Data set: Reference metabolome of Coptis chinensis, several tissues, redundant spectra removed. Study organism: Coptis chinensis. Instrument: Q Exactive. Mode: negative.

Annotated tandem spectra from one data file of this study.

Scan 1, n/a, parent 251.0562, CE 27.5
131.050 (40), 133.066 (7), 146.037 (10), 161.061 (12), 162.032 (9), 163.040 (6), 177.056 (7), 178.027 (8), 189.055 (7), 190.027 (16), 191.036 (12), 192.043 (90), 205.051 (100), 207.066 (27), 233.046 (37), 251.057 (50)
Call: Ion formula C12H11O6-; adduct and structure open. Confidence 1.00.
Assigned peaks: 251.057 C12H11O6- (precursor) | 233.046 C12H9O5- (H2O lost) | 207.066 C11H11O4- (CO2 lost) | 205.051 C11H9O4- (CH2O2 lost) | 192.043 C10H8O4-• | 191.036 C10H7O4- (C2H4O2 lost) | 190.027 C10H6O4-• | 189.055 C11H9O3- (CH2O3 lost) | 177.056 C10H9O3- (C2H2O3 lost) | 163.040 C9H7O3- (C3H4O3 lost) | 161.061 C10H9O2- (C2H2O4 lost) | 146.037 C9H6O2-• | 133.066 C9H9O- | 131.050 C9H7O-

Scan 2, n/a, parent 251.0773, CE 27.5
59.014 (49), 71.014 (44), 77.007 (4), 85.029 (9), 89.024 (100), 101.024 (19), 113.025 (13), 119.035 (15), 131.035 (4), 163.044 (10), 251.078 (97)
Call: C9H15O8-; most likely C9H16O8 as [M-H]-. No structure assigned. Confidence 0.97.
Assigned peaks: 251.078 C9H15O8- (precursor) | 131.035 C5H7O4- | 119.035 C4H7O4- | 113.025 C5H5O3- | 101.024 C4H5O3- | 89.024 C3H5O3- | 85.029 C4H5O2- | 71.014 C3H3O2- | 59.014 C2H3O2-
Candidates for C9H16O8 [M-H]-, with the chance of each: CC(OC1OC(CO)C(O)C(O)C1O)C(=O)O (in silico): 15% | something else: 85%

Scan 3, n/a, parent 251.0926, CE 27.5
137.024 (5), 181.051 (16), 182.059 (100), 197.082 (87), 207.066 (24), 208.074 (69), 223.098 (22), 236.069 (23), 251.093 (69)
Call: Ion formula C13H15O5-; adduct and structure open. Confidence 0.98.
Assigned peaks: 251.093 C13H15O5- (precursor) | 236.069 C12H12O5-• | 223.098 C12H15O4- (CO lost) | 208.074 C11H12O4-• | 207.066 C11H11O4- (C2H4O lost) | 197.082 C10H13O4- (C3H2O lost) | 182.059 C9H10O4-• | 181.051 C9H9O4- (C4H6O lost) | 137.024 C7H5O3-
